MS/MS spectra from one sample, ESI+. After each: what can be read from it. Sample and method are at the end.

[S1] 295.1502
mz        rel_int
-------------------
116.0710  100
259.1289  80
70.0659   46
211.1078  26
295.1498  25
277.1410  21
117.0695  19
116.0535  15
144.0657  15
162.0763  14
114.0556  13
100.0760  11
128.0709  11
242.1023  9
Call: Likely formula C11H22N2O7 ([M+H]+, ion C11H23N2O7+). Confidence 0.97. RT = 732 s.
Chance of each structure for C11H22N2O7 [M+H]+: NC(CCCNCC(=O)C(O)C(O)C(O)CO)C(=O)O (in silico), p=8%; NC(CCCNC(C=O)C(O)C(O)C(O)CO)C(=O)O (in silico), p=3%; other, p=89%
Annotated peaks: m/z 70.0659 C4H8N+; m/z 100.0760 C5H10NO+; m/z 114.0556 C5H8NO2+; m/z 116.0710 C5H10NO2+; m/z 117.0695 C9H9+; m/z 128.0709 C6H10NO2+; m/z 144.0657 C6H10NO3+; m/z 162.0763 C6H12NO4+; m/z 211.1078 C10H15N2O3+; m/z 242.1023 C11H16NO5+; m/z 259.1289 C11H19N2O5+; m/z 277.1410 C11H21N2O6+; m/z 295.1498 C11H23N2O7+ precursor

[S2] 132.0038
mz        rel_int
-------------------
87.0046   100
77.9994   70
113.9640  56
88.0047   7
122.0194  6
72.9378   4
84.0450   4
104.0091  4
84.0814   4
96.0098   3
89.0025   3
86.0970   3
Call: No annotation. RT = 858 s

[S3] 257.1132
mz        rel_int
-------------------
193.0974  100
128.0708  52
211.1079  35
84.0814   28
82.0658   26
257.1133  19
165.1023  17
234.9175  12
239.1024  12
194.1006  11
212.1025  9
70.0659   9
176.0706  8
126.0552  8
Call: Composition C11H17N2O5+; not identified further. Class: Carboxylic acids and derivatives. Confidence 1.00. RT = 752 s.
Annotated peaks: m/z 70.0659 C4H8N+; m/z 82.0658 C5H8N+; m/z 84.0814 C5H10N+; m/z 126.0552 C6H8NO2+; m/z 128.0708 C6H10NO2+; m/z 165.1023 C9H13N2O+; m/z 176.0706 C10H10NO2+; m/z 193.0974 C10H13N2O2+; m/z 211.1079 C10H15N2O3+; m/z 239.1024 C11H15N2O4+; m/z 257.1133 C11H17N2O5+ precursor

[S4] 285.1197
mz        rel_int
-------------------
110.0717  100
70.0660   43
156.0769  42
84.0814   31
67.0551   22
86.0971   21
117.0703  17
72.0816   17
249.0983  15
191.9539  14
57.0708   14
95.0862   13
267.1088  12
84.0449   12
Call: Likely formula C11H16N4O5 ([M+H]+, ion C11H17N4O5+). Confidence 0.95. RT = 836 s.
Annotated peaks: m/z 57.0708 C4H9+; m/z 67.0551 C5H7+; m/z 70.0660 C4H8N+; m/z 72.0816 C4H10N+; m/z 84.0449 C4H6NO+; m/z 84.0814 C5H10N+; m/z 86.0971 C5H12N+; m/z 95.0862 C7H11+; m/z 110.0717 C5H8N3+; m/z 117.0703 C9H9+; m/z 156.0769 C6H10N3O2+; m/z 249.0983 C11H13N4O3+; m/z 267.1088 C11H15N4O4+

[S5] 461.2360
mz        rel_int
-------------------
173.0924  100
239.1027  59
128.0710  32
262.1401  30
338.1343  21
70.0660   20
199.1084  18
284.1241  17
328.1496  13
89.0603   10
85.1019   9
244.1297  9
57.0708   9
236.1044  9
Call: Likely formula C18H32N6O8 ([M+H]+, ion C18H33N6O8+). Confidence 0.95. RT = 733 s.
Chance of each structure for C18H32N6O8 [M+H]+: CC(N)C(=O)NC(CCC(=O)NC(CCCC(N)C(=O)O)C(=O)NC(C)C(=O)O)C(N)=O (in silico), p=21%; other, p=79%
Annotated peaks: m/z 57.0708 C4H9+; m/z 70.0660 C4H8N+; m/z 85.1019 C6H13+; m/z 89.0603 C4H9O2+; m/z 128.0710 C6H10NO2+; m/z 173.0924 C7H13N2O3+; m/z 199.1084 C9H15N2O3+; m/z 236.1044 C11H14N3O3+; m/z 239.1027 C11H15N2O4+; m/z 244.1297 C10H18N3O4+; m/z 262.1401 C10H20N3O5+; m/z 284.1241 C12H18N3O5+; m/z 328.1496 C12H20N6O5+•

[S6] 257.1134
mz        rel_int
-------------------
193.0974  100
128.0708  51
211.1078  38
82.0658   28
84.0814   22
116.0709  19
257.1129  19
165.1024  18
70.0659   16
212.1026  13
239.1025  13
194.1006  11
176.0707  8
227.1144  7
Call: Composition C11H17N2O5+; not identified further. Confidence 1.00. RT = 718 s.
Annotated peaks: m/z 70.0659 C4H8N+; m/z 82.0658 C5H8N+; m/z 84.0814 C5H10N+; m/z 116.0709 C5H10NO2+; m/z 128.0708 C6H10NO2+; m/z 165.1024 C9H13N2O+; m/z 176.0707 C10H10NO2+; m/z 193.0974 C10H13N2O2+; m/z 211.1078 C10H15N2O3+; m/z 239.1025 C11H15N2O4+; m/z 257.1129 C11H17N2O5+ precursor

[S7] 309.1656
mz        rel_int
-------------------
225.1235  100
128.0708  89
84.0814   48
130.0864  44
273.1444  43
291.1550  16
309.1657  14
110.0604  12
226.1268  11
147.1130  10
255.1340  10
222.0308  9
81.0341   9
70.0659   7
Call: C12H24N2O7, seen as [M+H]+. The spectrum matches fructosyl-lysine, NC(CCCCNCC(=O)C(O)C(O)C(O)CO)C(=O)O (MSI level 2). RT = 755 s.
Annotated peaks: m/z 81.0341 C5H5O+; m/z 84.0814 C5H10N+; m/z 110.0604 C6H8NO+; m/z 128.0708 C6H10NO2+; m/z 130.0864 C6H12NO2+ (piece *CCCCC(N)C(=O)O); m/z 147.1130 C6H15N2O2+ (piece *NCCCCC(N)C(=O)O); m/z 225.1235 C11H17N2O3+; m/z 255.1340 C12H19N2O4+; m/z 273.1444 C12H21N2O5+; m/z 291.1550 C12H23N2O6+; m/z 309.1657 C12H25N2O7+ precursor

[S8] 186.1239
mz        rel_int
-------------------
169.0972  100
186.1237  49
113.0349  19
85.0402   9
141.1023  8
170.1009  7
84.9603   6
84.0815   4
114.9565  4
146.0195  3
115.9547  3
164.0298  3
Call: Composition C8H16N3O2+; not identified further. Confidence 1.00. RT = 665 s.
Chance of each structure for C8H15N3O2 [M+H]+: NCCCCC1NC(=O)CNC1=O, p=43%; other, p=57%
Annotated peaks: m/z 84.0815 C5H10N+; m/z 85.0402 C3H5N2O+; m/z 113.0349 C4H5N2O2+; m/z 141.1023 C7H13N2O+; m/z 169.0972 C8H13N2O2+; m/z 186.1237 C8H16N3O2+ precursor

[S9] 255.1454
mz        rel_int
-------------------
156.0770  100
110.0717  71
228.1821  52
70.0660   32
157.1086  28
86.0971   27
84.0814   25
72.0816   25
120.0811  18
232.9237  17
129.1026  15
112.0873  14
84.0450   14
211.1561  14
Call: Likely formula C11H18N4O3 ([M+H]+, ion C11H19N4O3+). Confidence 0.98. RT = 874 s.
Annotated peaks: m/z 70.0660 C4H8N+; m/z 72.0816 C4H10N+; m/z 84.0450 C4H6NO+; m/z 84.0814 C5H10N+; m/z 86.0971 C5H12N+; m/z 110.0717 C5H8N3+; m/z 112.0873 C5H10N3+; m/z 120.0811 C8H10N+; m/z 129.1026 C6H13N2O+; m/z 156.0770 C6H10N3O2+; m/z 157.1086 C6H13N4O+; m/z 211.1561 C10H19N4O+

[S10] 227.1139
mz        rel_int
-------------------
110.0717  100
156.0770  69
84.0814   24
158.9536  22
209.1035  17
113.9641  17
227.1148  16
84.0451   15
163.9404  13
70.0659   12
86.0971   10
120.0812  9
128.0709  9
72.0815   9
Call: Likely formula C9H14N4O3 ([M+H]+, ion C9H15N4O3+). Confidence 0.98. RT = 850 s.
Annotated peaks: m/z 70.0659 C4H8N+; m/z 72.0815 C4H10N+; m/z 84.0451 C4H6NO+; m/z 84.0814 C5H10N+; m/z 86.0971 C5H12N+; m/z 110.0717 C5H8N3+; m/z 120.0812 C8H10N+; m/z 128.0709 C6H10NO2+; m/z 156.0770 C6H10N3O2+; m/z 209.1035 C9H13N4O2+; m/z 227.1148 C9H15N4O3+ precursor

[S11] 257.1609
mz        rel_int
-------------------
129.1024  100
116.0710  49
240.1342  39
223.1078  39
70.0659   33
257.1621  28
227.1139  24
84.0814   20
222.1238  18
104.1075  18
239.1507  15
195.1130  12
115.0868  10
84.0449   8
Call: Composition C11H21N4O3+; not identified further. Class: Carboxylic acids and derivatives. Confidence 0.99. RT = 670 s.
Chance of each structure: NCCCCC1NC(=O)C(CCC(N)=O)NC1=O as [M+H]+ (in silico), p=6%; NC(=O)CCC(N)C(=O)NC1CCCCNC1=O as [M+H]+ (in silico), p=5%; Gln-Lys, NCCCCC(NC(=O)C(N)CCC(N)=O)C(=O)O as [M+H-H2O]+, p=4%; other, p=85%
Annotated peaks: m/z 70.0659 C4H8N+; m/z 84.0449 C4H6NO+; m/z 84.0814 C5H10N+; m/z 104.1075 C5H14NO+; m/z 115.0868 C5H11N2O+; m/z 116.0710 C5H10NO2+; m/z 129.1024 C6H13N2O+; m/z 195.1130 C10H15N2O2+; m/z 222.1238 C11H16N3O2+; m/z 227.1139 C9H15N4O3+; m/z 239.1507 C11H19N4O2+; m/z 240.1342 C11H18N3O3+; m/z 257.1621 C11H21N4O3+ precursor

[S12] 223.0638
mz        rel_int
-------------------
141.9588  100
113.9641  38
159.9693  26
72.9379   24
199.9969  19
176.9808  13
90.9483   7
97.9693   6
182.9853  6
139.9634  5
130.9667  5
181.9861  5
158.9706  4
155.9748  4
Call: Not annotated. RT = 763 s

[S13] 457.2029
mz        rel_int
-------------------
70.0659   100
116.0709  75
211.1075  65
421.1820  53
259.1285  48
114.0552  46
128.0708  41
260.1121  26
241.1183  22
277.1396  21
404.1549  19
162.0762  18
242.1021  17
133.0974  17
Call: Likely formula C17H32N2O12 ([M+H]+, ion C17H33N2O12+). Confidence 0.94. RT = 724 s.
Annotated peaks: m/z 70.0659 C4H8N+; m/z 114.0552 C5H8NO2+; m/z 116.0709 C5H10NO2+; m/z 128.0708 C6H10NO2+; m/z 133.0974 C5H13N2O2+; m/z 162.0762 C6H12NO4+; m/z 211.1075 C10H15N2O3+; m/z 241.1183 C11H17N2O4+; m/z 242.1021 C11H16NO5+; m/z 277.1396 C11H21N2O6+; m/z 421.1820 C17H29N2O10+

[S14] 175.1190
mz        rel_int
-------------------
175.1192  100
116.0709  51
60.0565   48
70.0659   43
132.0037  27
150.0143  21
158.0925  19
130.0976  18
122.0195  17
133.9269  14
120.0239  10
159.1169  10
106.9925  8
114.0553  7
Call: Likely formula C6H14N4O2 ([M+H]+, ion C6H15N4O2+). Confidence 0.99. RT = 793 s.
Chance of each structure for C6H14N4O2 [M+H]+: Arginine, NC(N)=NCCCC(N)C(=O)O, p=33%; other, p=67%
Annotated peaks: m/z 70.0659 C4H8N+; m/z 114.0553 C5H8NO2+; m/z 116.0709 C5H10NO2+; m/z 130.0976 C5H12N3O+; m/z 158.0925 C6H12N3O2+; m/z 175.1192 C6H15N4O2+ precursor

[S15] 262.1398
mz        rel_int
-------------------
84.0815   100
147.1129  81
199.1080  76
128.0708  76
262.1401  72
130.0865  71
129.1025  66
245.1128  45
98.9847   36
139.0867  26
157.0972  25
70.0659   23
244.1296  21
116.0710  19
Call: Composition C10H20N3O5+; not identified further. Class: Carboxylic acids and derivatives. Confidence 1.00. RT = 729 s.
Annotated peaks: m/z 70.0659 C4H8N+; m/z 84.0815 C5H10N+; m/z 116.0710 C5H10NO2+; m/z 128.0708 C6H10NO2+; m/z 129.1025 C6H13N2O+; m/z 130.0865 C6H12NO2+; m/z 139.0867 C7H11N2O+; m/z 147.1129 C6H15N2O2+; m/z 157.0972 C7H13N2O2+; m/z 199.1080 C9H15N2O3+; m/z 244.1296 C10H18N3O4+; m/z 262.1401 C10H20N3O5+ precursor

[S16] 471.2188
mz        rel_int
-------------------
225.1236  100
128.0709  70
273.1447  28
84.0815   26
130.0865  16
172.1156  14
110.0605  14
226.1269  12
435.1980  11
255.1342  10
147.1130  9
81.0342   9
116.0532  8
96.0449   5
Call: Composition C18H35N2O12+; not identified further. Confidence 0.98. RT = 756 s.
Annotated peaks: m/z 81.0342 C5H5O+; m/z 84.0815 C5H10N+; m/z 96.0449 C5H6NO+; m/z 110.0605 C6H8NO+; m/z 128.0709 C6H10NO2+; m/z 130.0865 C6H12NO2+; m/z 147.1130 C6H15N2O2+; m/z 225.1236 C11H17N2O3+; m/z 255.1342 C12H19N2O4+; m/z 273.1447 C12H21N2O5+; m/z 435.1980 C18H31N2O10+

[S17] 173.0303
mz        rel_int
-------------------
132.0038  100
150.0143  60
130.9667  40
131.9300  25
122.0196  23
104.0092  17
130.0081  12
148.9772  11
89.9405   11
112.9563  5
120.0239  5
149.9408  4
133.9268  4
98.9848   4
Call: No annotation. RT = 798 s

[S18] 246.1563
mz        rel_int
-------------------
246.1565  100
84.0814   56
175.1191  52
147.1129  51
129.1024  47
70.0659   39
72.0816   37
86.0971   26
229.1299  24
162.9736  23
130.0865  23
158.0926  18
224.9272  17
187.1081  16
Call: Likely formula C9H19N5O3 ([M+H]+, ion C9H20N5O3+). Confidence 0.95. RT = 902 s.
Chance of each structure for C9H19N5O3 [M+H]+: alanylarginine, CC(N)C(=O)NC(CCCN=C(N)N)C(=O)O, p=22%; Arginylalanine, CC(NC(=O)C(N)CCCNC(=N)N)C(=O)O, p=13%; other, p=65%
Annotated peaks: m/z 70.0659 C4H8N+; m/z 72.0816 C4H10N+; m/z 84.0814 C5H10N+; m/z 86.0971 C5H12N+; m/z 129.1024 C6H13N2O+; m/z 130.0865 C6H12NO2+; m/z 147.1129 C6H15N2O2+; m/z 158.0926 C6H12N3O2+; m/z 175.1191 C6H15N4O2+; m/z 187.1081 C8H15N2O3+; m/z 229.1299 C9H17N4O3+; m/z 246.1565 C9H20N5O3+ precursor

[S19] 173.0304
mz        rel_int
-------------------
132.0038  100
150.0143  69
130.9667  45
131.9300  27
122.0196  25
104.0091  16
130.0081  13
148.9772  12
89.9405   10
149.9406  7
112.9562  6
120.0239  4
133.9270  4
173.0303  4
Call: Unassigned. RT = 820 s

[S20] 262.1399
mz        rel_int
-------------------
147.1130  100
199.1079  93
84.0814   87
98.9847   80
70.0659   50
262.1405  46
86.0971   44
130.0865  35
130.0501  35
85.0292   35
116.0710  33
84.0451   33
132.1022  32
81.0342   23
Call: Likely formula C10H19N3O5 ([M+H]+, ion C10H20N3O5+). Confidence 0.98. RT = 671 s.
Annotated peaks: m/z 70.0659 C4H8N+; m/z 81.0342 C5H5O+; m/z 84.0451 C4H6NO+; m/z 84.0814 C5H10N+; m/z 85.0292 C4H5O2+; m/z 86.0971 C5H12N+; m/z 116.0710 C5H10NO2+; m/z 130.0501 C5H8NO3+; m/z 130.0865 C6H12NO2+; m/z 132.1022 C6H14NO2+; m/z 147.1130 C6H15N2O2+; m/z 199.1079 C9H15N2O3+; m/z 262.1405 C10H20N3O5+ precursor

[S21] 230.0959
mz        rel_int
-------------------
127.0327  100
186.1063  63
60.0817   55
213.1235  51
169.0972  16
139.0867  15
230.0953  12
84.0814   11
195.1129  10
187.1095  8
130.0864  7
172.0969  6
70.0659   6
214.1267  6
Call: Composition C9H16N3O2S+; not identified further. Confidence 1.00. RT = 674 s.
Annotated peaks: m/z 60.0817 C3H10N+; m/z 70.0659 C4H8N+; m/z 84.0814 C5H10N+; m/z 127.0327 C5H7N2S+; m/z 130.0864 C6H12NO2+; m/z 139.0867 C7H11N2O+; m/z 169.0972 C8H13N2O2+; m/z 186.1063 C8H16N3S+; m/z 230.0953 C9H16N3O2S+ precursor

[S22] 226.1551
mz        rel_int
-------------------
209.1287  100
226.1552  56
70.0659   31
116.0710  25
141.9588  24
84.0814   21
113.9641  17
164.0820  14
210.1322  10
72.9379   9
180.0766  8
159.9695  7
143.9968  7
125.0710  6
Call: Composition C11H20N3O2+; not identified further. Confidence 0.90. RT = 688 s.
Annotated peaks: m/z 70.0659 C4H8N+; m/z 84.0814 C5H10N+; m/z 116.0710 C5H10NO2+; m/z 125.0710 C6H9N2O+; m/z 164.0820 C8H10N3O+; m/z 209.1287 C11H17N2O2+; m/z 226.1552 C11H20N3O2+ precursor

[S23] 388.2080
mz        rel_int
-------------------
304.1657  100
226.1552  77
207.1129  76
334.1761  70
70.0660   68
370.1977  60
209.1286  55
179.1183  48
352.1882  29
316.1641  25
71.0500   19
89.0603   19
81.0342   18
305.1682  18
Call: Likely formula C17H29N3O7 ([M+H]+, ion C17H30N3O7+). Class: Carboxylic acids and derivatives. Confidence 0.78. RT = 676 s.
Chance of each structure for C17H29N3O7 [M+H]+: O=C(CNCCCCC1NC(=O)C2CCCN2C1=O)C(O)C(O)C(O)CO (in silico), p=20%; other, p=80%
Annotated peaks: m/z 70.0660 C4H8N+; m/z 71.0500 C4H7O+; m/z 81.0342 C5H5O+; m/z 89.0603 C4H9O2+; m/z 179.1183 C10H15N2O+; m/z 207.1129 C11H15N2O2+; m/z 209.1286 C11H17N2O2+; m/z 226.1552 C11H20N3O2+; m/z 304.1657 C16H22N3O3+; m/z 316.1641 C14H24N2O6+•; m/z 334.1761 C17H24N3O4+; m/z 352.1882 C17H26N3O5+; m/z 370.1977 C17H28N3O6+

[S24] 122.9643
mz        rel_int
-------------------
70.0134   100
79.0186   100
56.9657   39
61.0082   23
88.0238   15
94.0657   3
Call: No annotation. RT = 784 s

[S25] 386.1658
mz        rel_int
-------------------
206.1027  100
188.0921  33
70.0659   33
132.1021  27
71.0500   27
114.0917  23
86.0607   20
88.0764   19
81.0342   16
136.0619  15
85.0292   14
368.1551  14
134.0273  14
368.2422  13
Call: Likely formula C14H27NO11 ([M+H]+, ion C14H28NO11+). Confidence 0.97. RT = 660 s.
Annotated peaks: m/z 70.0659 C4H8N+; m/z 71.0500 C4H7O+; m/z 81.0342 C5H5O+; m/z 85.0292 C4H5O2+; m/z 86.0607 C4H8NO+; m/z 88.0764 C4H10NO+; m/z 114.0917 C6H12NO+; m/z 132.1021 C6H14NO2+; m/z 188.0921 C8H14NO4+; m/z 206.1027 C8H16NO5+; m/z 368.1551 C14H26NO10+

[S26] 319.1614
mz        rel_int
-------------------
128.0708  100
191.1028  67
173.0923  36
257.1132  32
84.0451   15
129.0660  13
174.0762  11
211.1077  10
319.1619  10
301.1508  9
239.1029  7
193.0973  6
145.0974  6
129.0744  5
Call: Likely formula C12H22N4O6 ([M+H]+, ion C12H23N4O6+). Confidence 1.00. RT = 717 s.
Chance of each structure for C12H22N4O6 [M+H]+: NC(=O)C(N)CCC(=O)NC(CCCC(N)C(=O)O)C(=O)O, p=56%; glutamyl-meso-diaminopimelic acid, NC(=O)CCC(N)C(=O)NC(CCCC(N)C(=O)O)C(=O)O, p=7%; other, p=37%
Annotated peaks: m/z 84.0451 C4H6NO+; m/z 128.0708 C6H10NO2+; m/z 129.0660 C5H9N2O2+; m/z 145.0974 C6H13N2O2+; m/z 173.0923 C7H13N2O3+; m/z 174.0762 C7H12NO4+; m/z 191.1028 C7H15N2O4+; m/z 193.0973 C10H13N2O2+; m/z 211.1077 C10H15N2O3+; m/z 239.1029 C11H15N2O4+; m/z 257.1132 C11H17N2O5+; m/z 301.1508 C12H21N4O5+; m/z 319.1619 C12H23N4O6+ precursor

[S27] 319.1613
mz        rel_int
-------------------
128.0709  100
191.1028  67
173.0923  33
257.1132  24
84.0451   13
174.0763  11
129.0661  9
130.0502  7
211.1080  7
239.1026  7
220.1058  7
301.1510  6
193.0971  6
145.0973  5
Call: Likely formula C12H22N4O6 ([M+H]+, ion C12H23N4O6+). Confidence 0.99. RT = 786 s.
Chance of each structure for C12H22N4O6 [M+H]+: NC(=O)C(N)CCC(=O)NC(CCCC(N)C(=O)O)C(=O)O, p=56%; glutamyl-meso-diaminopimelic acid, NC(=O)CCC(N)C(=O)NC(CCCC(N)C(=O)O)C(=O)O, p=7%; other, p=37%
Annotated peaks: m/z 84.0451 C4H6NO+; m/z 128.0709 C6H10NO2+; m/z 129.0661 C5H9N2O2+; m/z 130.0502 C5H8NO3+; m/z 145.0973 C6H13N2O2+; m/z 173.0923 C7H13N2O3+; m/z 174.0763 C7H12NO4+; m/z 191.1028 C7H15N2O4+; m/z 193.0971 C10H13N2O2+; m/z 211.1080 C10H15N2O3+; m/z 239.1026 C11H15N2O4+; m/z 257.1132 C11H17N2O5+; m/z 301.1510 C12H21N4O5+

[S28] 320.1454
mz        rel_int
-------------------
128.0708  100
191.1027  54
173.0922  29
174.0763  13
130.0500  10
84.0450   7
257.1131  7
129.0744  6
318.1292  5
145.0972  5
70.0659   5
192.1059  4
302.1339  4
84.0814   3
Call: Composition C12H22N3O7+; not identified further. Confidence 1.00. RT = 710 s.
Annotated peaks: m/z 70.0659 C4H8N+; m/z 84.0450 C4H6NO+; m/z 128.0708 C6H10NO2+; m/z 130.0500 C5H8NO3+; m/z 145.0972 C6H13N2O2+; m/z 173.0922 C7H13N2O3+; m/z 174.0763 C7H12NO4+; m/z 191.1027 C7H15N2O4+; m/z 257.1131 C11H17N2O5+

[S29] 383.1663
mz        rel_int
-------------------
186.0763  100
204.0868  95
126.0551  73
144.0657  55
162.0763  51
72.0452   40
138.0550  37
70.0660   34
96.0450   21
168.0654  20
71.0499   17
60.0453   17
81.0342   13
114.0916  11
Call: Likely formula C14H26N2O10 ([M+H]+, ion C14H27N2O10+). Confidence 0.93. RT = 663 s.
Annotated peaks: m/z 60.0453 C2H6NO+; m/z 70.0660 C4H8N+; m/z 71.0499 C4H7O+; m/z 72.0452 C3H6NO+; m/z 81.0342 C5H5O+; m/z 96.0450 C5H6NO+; m/z 114.0916 C6H12NO+; m/z 126.0551 C6H8NO2+; m/z 138.0550 C7H8NO2+; m/z 144.0657 C6H10NO3+; m/z 162.0763 C6H12NO4+; m/z 168.0654 C8H10NO3+; m/z 186.0763 C8H12NO4+; m/z 204.0868 C8H14NO5+

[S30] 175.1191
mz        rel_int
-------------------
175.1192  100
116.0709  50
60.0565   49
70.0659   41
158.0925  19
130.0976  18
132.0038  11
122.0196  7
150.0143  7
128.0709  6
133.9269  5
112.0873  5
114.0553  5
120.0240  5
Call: Likely formula C6H14N4O2 ([M+H]+, ion C6H15N4O2+). Confidence 0.99. RT = 736 s.
Chance of each structure for C6H14N4O2 [M+H]+: Arginine, NC(N)=NCCCC(N)C(=O)O, p=33%; other, p=67%
Annotated peaks: m/z 70.0659 C4H8N+; m/z 112.0873 C5H10N3+; m/z 114.0553 C5H8NO2+; m/z 116.0709 C5H10NO2+; m/z 130.0976 C5H12N3O+; m/z 158.0925 C6H12N3O2+; m/z 175.1192 C6H15N4O2+ precursor

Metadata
Source: Streptomyces nojiriensis
Instrument: Q Exactive HF
Genotype: wild type
Genome: CP071139
Strain: JCM 3382
Material: culture extract
Data set: LC-MS/MS analaysis of Streptomyces nojiriensis JCM 3382 for secondary metabolite screening
Tags: Streptomyces nojiriensis JCM 3382, antibiotics, nojirimycin, biosynthetic gene cluster, secondary metabolism, comparative genomics
